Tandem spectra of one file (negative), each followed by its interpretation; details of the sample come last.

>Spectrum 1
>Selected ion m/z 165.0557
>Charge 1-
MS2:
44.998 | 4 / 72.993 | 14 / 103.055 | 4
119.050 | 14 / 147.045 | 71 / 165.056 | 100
The ion is C9H9O3-.
Assigned peaks: 44.998 = CHO2- (C8H8O lost) | 72.993 = C2HO3- (C7H8 lost) | 103.055 = C8H7- (CH2O3 lost) | 119.050 = C8H7O- (CH2O2 lost) | 147.045 = C9H7O2- (H2O lost) | 165.056 = C9H9O3- (precursor)

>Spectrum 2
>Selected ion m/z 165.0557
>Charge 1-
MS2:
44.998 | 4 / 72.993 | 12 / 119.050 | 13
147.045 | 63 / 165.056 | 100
The ion is C9H9O3-.
Assigned peaks: 44.998 = CHO2- (C8H8O lost) | 72.993 = C2HO3- (C7H8 lost) | 119.050 = C8H7O- (CH2O2 lost) | 147.045 = C9H7O2- (H2O lost) | 165.056 = C9H9O3- (precursor)

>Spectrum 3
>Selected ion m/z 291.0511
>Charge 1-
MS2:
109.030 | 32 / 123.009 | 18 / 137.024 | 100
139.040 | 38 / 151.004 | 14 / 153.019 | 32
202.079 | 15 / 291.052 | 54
The ion is C14H11O7-.
Assigned peaks: 109.030 = C6H5O2- (C8H6O5 lost) | 137.024 = C7H5O3- (C7H6O4 lost) | 139.040 = C7H7O3- (C7H4O4 lost) | 153.019 = C7H5O4- (C7H6O3 lost) | 291.052 = C14H11O7- (precursor)

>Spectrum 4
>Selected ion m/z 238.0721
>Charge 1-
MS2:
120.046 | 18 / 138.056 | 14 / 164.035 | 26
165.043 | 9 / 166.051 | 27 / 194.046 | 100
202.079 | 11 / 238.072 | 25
The ion is C11H12NO5-.
Assigned peaks: 120.046 = C7H6NO- (C4H6O4 lost) | 138.056 = C7H8NO2- (C4H4O3 lost) | 164.035 = C8H6NO3- (C3H6O2 lost) | 166.051 = C8H8NO3- (C3H4O2 lost) | 194.046 = C9H8NO4- (C2H4O lost) | 238.072 = C11H12NO5- (precursor)

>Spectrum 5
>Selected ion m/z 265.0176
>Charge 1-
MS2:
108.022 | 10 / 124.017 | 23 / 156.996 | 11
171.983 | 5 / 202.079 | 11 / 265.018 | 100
Likely formula C12H10O5S ([M-H]-, ion C12H9O5S-).
Assigned peaks: 108.022 = C6H4O2-• | 124.017 = C6H4O3-• | 156.996 = C6H5O3S- (C6H4O2 lost) | 171.983 = C6H4O4S-• | 265.018 = C12H9O5S- (precursor)
Ranked candidates for C12H10O5S [M-H]-: 4-(4-hydroxyphenyl)sulfonylbenzene-1,2-diol, O=S(=O)(c1ccc(O)cc1)c1ccc(O)c(O)c1 (in silico) (0.14) | O=S(=O)(c1cccc(O)c1)c1ccc(O)c(O)c1 (in silico) (0.05) | other (0.81)

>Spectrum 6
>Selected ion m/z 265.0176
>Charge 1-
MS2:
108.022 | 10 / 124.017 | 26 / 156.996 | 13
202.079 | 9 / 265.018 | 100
Likely formula C12H10O5S ([M-H]-, ion C12H9O5S-).
Assigned peaks: 108.022 = C6H4O2-• | 124.017 = C6H4O3-• | 156.996 = C6H5O3S- (C6H4O2 lost) | 265.018 = C12H9O5S- (precursor)
Ranked candidates for C12H10O5S [M-H]-: 4-(4-hydroxyphenyl)sulfonylbenzene-1,2-diol, O=S(=O)(c1ccc(O)cc1)c1ccc(O)c(O)c1 (in silico) (0.14) | O=S(=O)(c1cccc(O)c1)c1ccc(O)c(O)c1 (in silico) (0.05) | other (0.81)

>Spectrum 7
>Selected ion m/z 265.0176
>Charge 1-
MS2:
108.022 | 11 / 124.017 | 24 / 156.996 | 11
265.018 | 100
Likely formula C12H10O5S ([M-H]-, ion C12H9O5S-).
Assigned peaks: 108.022 = C6H4O2-• | 124.017 = C6H4O3-• | 156.996 = C6H5O3S- (C6H4O2 lost) | 265.018 = C12H9O5S- (precursor)
Ranked candidates for C12H10O5S [M-H]-: 4-(4-hydroxyphenyl)sulfonylbenzene-1,2-diol, O=S(=O)(c1ccc(O)cc1)c1ccc(O)c(O)c1 (in silico) (0.14) | O=S(=O)(c1cccc(O)c1)c1ccc(O)c(O)c1 (in silico) (0.05) | other (0.81)

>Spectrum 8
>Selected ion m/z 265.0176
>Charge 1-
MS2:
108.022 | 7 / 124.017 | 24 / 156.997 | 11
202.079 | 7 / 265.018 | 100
Likely formula C12H10O5S ([M-H]-, ion C12H9O5S-).
Assigned peaks: 108.022 = C6H4O2-• | 124.017 = C6H4O3-• | 156.997 = C6H5O3S- (C6H4O2 lost) | 265.018 = C12H9O5S- (precursor)
Ranked candidates for C12H10O5S [M-H]-: 4-(4-hydroxyphenyl)sulfonylbenzene-1,2-diol, O=S(=O)(c1ccc(O)cc1)c1ccc(O)c(O)c1 (in silico) (0.14) | O=S(=O)(c1cccc(O)c1)c1ccc(O)c(O)c1 (in silico) (0.05) | other (0.81)

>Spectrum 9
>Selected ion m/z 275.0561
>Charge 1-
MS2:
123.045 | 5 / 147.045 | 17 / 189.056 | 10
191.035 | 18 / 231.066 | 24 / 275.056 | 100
Likely formula C14H12O6 ([M-H]-, ion C14H11O6-).
Assigned peaks: 123.045 = C7H7O2- (C7H4O4 lost) | 147.045 = C9H7O2- (C5H4O4 lost) | 189.056 = C11H9O3- (C3H2O3 lost) | 191.035 = C10H7O4- (C4H4O2 lost) | 231.066 = C13H11O4- (CO2 lost) | 275.056 = C14H11O6- (precursor)

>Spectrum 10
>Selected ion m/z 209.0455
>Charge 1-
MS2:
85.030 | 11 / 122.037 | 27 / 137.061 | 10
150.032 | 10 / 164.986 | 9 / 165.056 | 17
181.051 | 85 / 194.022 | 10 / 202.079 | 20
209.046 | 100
The ion is C10H9O5-.
Assigned peaks: 85.030 = C4H5O2- (C6H4O3 lost) | 122.037 = C7H6O2-• | 137.061 = C8H9O2- (C2O3 lost) | 150.032 = C8H6O3-• | 165.056 = C9H9O3- (CO2 lost) | 181.051 = C9H9O4- (CO lost) | 194.022 = C9H6O5-• | 209.046 = C10H9O5- (precursor)

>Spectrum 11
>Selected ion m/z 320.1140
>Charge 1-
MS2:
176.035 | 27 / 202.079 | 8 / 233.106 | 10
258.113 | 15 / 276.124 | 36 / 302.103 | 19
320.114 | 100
Likely formula C16H19NO6 ([M-H]-, ion C16H18NO6-).
Assigned peaks: 176.035 = C9H6NO3- (C7H12O3 lost) | 233.106 = C13H15NO3-• | 258.113 = C15H16NO3- (CH2O3 lost) | 276.124 = C15H18NO4- (CO2 lost) | 302.103 = C16H16NO5- (H2O lost) | 320.114 = C16H18NO6- (precursor)

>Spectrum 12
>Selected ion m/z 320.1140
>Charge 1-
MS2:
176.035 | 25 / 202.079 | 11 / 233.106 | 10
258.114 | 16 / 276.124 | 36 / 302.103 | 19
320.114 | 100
Likely formula C16H19NO6 ([M-H]-, ion C16H18NO6-).
Assigned peaks: 176.035 = C9H6NO3- (C7H12O3 lost) | 233.106 = C13H15NO3-• | 258.114 = C15H16NO3- (CH2O3 lost) | 276.124 = C15H18NO4- (CO2 lost) | 302.103 = C16H16NO5- (H2O lost) | 320.114 = C16H18NO6- (precursor)
